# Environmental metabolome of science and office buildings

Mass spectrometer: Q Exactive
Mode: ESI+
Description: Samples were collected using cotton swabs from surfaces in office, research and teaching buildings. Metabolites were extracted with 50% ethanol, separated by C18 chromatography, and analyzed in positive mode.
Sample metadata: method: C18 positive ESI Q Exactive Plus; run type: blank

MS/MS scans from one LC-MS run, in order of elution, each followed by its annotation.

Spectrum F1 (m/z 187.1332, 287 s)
67.0543(47) C5H7+ (loss of C5H12O3)
81.0697(28) C6H9+ (loss of C4H10O3)
83.0855(22) C6H11+ (loss of C4H8O3)
88.0214(59)
95.0854(29) C7H11+ (loss of C3H8O3)
109.1011(100) C8H13+ (loss of C2H6O3)
123.0803(81) C8H11O+ (loss of C2H8O2)
151.0751(30)
169.0854(20)
173.1170(32) C9H17O3+ (loss of CH2)
ID: Likely formula C10H18O3 ([M+H]+, ion C10H19O3+). Confidence 0.95.

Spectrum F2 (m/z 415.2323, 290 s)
55.0546(18) C4H7+
69.0337(8) C4H5O+
83.0854(25) C6H11+
97.1011(83) C7H13+
107.0854(19) C8H11+
125.0960(100) C8H13O+
171.1017(9) C9H15O3+
189.1119(62) C9H17O4+
227.1275(38) C12H19O4+ (loss of C9H16O4)
415.2323(48) C21H35O8+ precursor
ID: Ion formula C21H35O8+; adduct and structure open. Confidence 0.94.

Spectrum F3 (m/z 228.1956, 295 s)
67.0543(25) C5H7+ (loss of C8H19NO2)
81.0698(40) C6H9+ (loss of C7H17NO2)
83.0854(47) C6H11+ (loss of C7H15NO2)
95.0854(100) C7H11+ (loss of C6H15NO2)
97.1011(36) C7H13+ (loss of C6H13NO2)
109.1010(70) C8H13+ (loss of C5H13NO2)
133.1010(21) C10H13+ (loss of C3H13NO2)
175.1479(84) C13H19+ (loss of 2 H2O + NH3)
193.1585(45) C13H21O+ (loss of H2O + NH3)
228.1956(23) C13H26NO2+ precursor
ID: Ion formula C13H26NO2+; adduct and structure open. Class: Fatty Acyls. Confidence 1.00.

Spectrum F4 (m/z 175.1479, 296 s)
81.0698(9) C6H9+ (loss of C7H10)
87.0439(22)
88.0214(10)
93.0699(9) C7H9+ (loss of C6H10)
105.0698(14) C8H9+ (loss of C5H10)
119.0854(26) C9H11+ (loss of C4H8)
130.0323(9)
133.1010(24) C10H13+ (loss of C3H6)
147.1165(17) C11H15+ (loss of C2H4)
175.1478(100) C13H19+ precursor
ID: Ion formula C13H19+; adduct and structure open. May be an in-source fragment. Confidence 1.00.

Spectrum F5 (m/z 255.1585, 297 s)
57.0701(18) C4H9+ (loss of C10H14O4)
81.0700(13) C6H9+ (loss of C8H14O4)
87.0441(14) C4H7O2+ (loss of C10H16O2)
95.0855(17) C7H11+ (loss of C7H12O4)
107.0858(12) C8H11+ (loss of C6H12O4)
109.1011(22) C8H13+ (loss of C6H10O4)
149.1322(11) C11H17+ (loss of C3H6O4)
151.1484(13) C11H19+ (loss of C3H4O4)
195.1380(100) C12H19O2+ (loss of C2H4O2)
255.1587(11) C14H23O4+ precursor
ID: Ion formula C14H23O4+; adduct and structure open. Confidence 0.99.

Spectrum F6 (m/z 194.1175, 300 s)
58.0653(13) C3H8N+ (loss of C8H8O2)
89.0596(18)
111.9682(7)
125.0598(5) C7H9O2+ (loss of C4H7N)
133.0857(6)
135.0439(33) C8H7O2+ (loss of C3H9N)
153.0545(7)
170.9723(6)
175.1480(5)
194.1173(100) C11H16NO2+ precursor
ID: Ion formula C11H16NO2+; adduct and structure open. Confidence 1.00.
Ranked candidates for C11H16NO2 [M]+: (4-carboxyphenyl)methyl-trimethylazanium, C[N+](C)(C)Cc1ccc(C(=O)O)cc1: 0.15 | other: 0.85

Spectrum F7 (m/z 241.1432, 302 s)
81.0698(61) C6H9+ (loss of C7H12O4)
95.0854(100) C7H11+ (loss of C6H10O4)
109.1010(33) C8H13+ (loss of C5H8O4)
121.1011(30) C9H13+ (loss of C4H8O4)
135.1167(34) C10H15+ (loss of C3H6O4)
163.1116(39) C11H15O+ (loss of C2H6O3)
199.9966(45)
200.2006(37)
218.0068(50)
227.1275(64) C12H19O4+ (loss of CH2)
ID: Likely formula C13H20O4 ([M+H]+, ion C13H21O4+). Confidence 0.91.

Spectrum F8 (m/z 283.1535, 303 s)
57.0702(14) C4H9+
89.0596(100) C4H9O2+ (loss of C11H14O3)
95.0855(24) C7H11+ (loss of C8H12O5)
99.0441(35) C5H7O2+ (loss of C10H16O3)
133.0858(49) C6H13O3+ (loss of C9H10O2)
239.1495(22)
265.1426(33) C15H21O4+ (loss of H2O)
265.1795(11)
266.0814(14)
283.1519(24) C15H23O5+ precursor
ID: Likely formula C15H22O5 ([M+H]+, ion C15H23O5+). Confidence 0.86.
